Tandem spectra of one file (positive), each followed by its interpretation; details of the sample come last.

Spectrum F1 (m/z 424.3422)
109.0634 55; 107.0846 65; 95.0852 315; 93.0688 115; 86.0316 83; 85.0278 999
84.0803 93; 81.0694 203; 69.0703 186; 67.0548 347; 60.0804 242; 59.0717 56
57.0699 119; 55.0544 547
The ion is C25H46NO4+. It comes off at 3.1 min.
Fragment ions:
107.0846: C8H11+
95.0852: C7H11+
85.0278: C4H5O2+
84.0803: C5H10N+
81.0694: C6H9+
69.0703: C5H9+
67.0548: C5H7+
60.0804: C3H10N+
57.0699: C4H9+
55.0544: C4H7+

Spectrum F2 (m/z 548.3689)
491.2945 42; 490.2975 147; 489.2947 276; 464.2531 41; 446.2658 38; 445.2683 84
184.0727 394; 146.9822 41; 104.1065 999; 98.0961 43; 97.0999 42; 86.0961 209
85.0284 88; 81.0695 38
Likely formula C26H56NO7P ([M+Na]+, ion C26H56NNaO7P+). It comes off at 3.2 min.
Fragment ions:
489.2947: C23H47NaO7P+ loss of C3H9N
445.2683: C21H43NaO6P+ loss of C5H13NO
146.9822: C2H5NaO4P+
104.1065: C5H14NO+
98.0961: C6H12N+
86.0961: C5H12N+
85.0284: C4H5O2+

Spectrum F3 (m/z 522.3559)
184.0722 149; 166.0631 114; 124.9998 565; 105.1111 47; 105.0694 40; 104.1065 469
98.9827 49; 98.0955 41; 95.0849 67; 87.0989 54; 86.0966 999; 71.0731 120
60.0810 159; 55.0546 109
The ion is C26H53NO7P+. It comes off at 3.2 min.
Fragment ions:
184.0722: C5H15NO4P+
166.0631: C5H13NO3P+
124.9998: C2H6O4P+
105.0694: C8H9+
104.1065: C5H14NO+
98.0955: C6H12N+
95.0849: C7H11+
86.0966: C5H12N+
60.0810: C3H10N+
55.0546: C4H7+

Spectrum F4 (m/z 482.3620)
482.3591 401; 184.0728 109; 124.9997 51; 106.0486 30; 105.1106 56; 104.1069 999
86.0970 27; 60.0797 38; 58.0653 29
[M+H]+ of LPC O-16:0, C24H52NO6P; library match, given at the level the spectrum supports. The spectrum does not separate it from PC O-16:0. It comes off at 3.4 min.
Fragment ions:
482.3591: C24H53NO6P+ precursor
184.0728: C5H15NO4P+
124.9997: C2H6O4P+
104.1069: C5H14NO+
86.0970: C5H12N+

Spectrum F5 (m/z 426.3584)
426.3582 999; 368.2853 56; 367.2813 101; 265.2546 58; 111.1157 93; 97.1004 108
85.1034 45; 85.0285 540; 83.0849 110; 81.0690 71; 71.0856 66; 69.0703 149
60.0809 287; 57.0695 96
Fragments are those of a acylcarnitine. Mass fits CAR 18:1, C25H47NO4, as [M+H]+. The chain is known only by its carbons and double bonds. It comes off at 3.5 min.
Fragment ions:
426.3582: C25H48NO4+ precursor
97.1004: C7H13+
85.0285: C4H5O2+
83.0849: C6H11+
81.0690: C6H9+
71.0856: C5H11+
69.0703: C5H9+
60.0809: C3H10N+
57.0695: C4H9+

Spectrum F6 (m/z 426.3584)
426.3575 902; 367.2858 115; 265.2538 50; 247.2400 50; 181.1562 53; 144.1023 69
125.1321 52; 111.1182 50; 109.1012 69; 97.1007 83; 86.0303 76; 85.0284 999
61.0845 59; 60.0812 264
Level 3: CAR 18:1 | C25H47NO4 | [M+H]+. It comes off at 3.8 min.
Fragment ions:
426.3575: C25H48NO4+ precursor
367.2858: C22H39O4+ loss of C3H9N
265.2538: C18H33O+ loss of C7H15NO3
144.1023: C7H14NO2+
125.1321: C9H17+
109.1012: C8H13+
97.1007: C7H13+
85.0284: C4H5O2+
60.0812: C3H10N+

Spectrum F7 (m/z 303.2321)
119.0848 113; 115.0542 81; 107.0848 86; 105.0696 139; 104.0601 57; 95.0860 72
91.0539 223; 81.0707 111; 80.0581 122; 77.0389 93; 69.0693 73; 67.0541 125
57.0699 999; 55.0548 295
The ion is C20H31O2+. It comes off at 4.2 min.
Fragment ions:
119.0848: C9H11+ loss of C11H20O2
115.0542: C9H7+ loss of C11H24O2
107.0848: C8H11+ loss of C12H20O2
105.0696: C8H9+ loss of C12H22O2
95.0860: C7H11+
91.0539: C7H7+
81.0707: C6H9+
77.0389: C6H5+
69.0693: C5H9+
67.0541: C5H7+
57.0699: C4H9+
55.0548: C4H7+

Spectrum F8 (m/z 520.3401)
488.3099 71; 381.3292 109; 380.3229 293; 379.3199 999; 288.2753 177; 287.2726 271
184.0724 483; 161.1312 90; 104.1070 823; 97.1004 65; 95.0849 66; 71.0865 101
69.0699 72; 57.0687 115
The ion is C26H51NO7P+. It comes off at 4.2 min.
Fragment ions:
379.3199: C24H43O3+ loss of C2H8NO4P
287.2726: C21H35+
184.0724: C5H15NO4P+
104.1070: C5H14NO+
97.1004: C7H13+
95.0849: C7H11+
69.0699: C5H9+

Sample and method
Sample origin: Tunicata
MS platform: 6545 Q-TOF LC/MS
Preparation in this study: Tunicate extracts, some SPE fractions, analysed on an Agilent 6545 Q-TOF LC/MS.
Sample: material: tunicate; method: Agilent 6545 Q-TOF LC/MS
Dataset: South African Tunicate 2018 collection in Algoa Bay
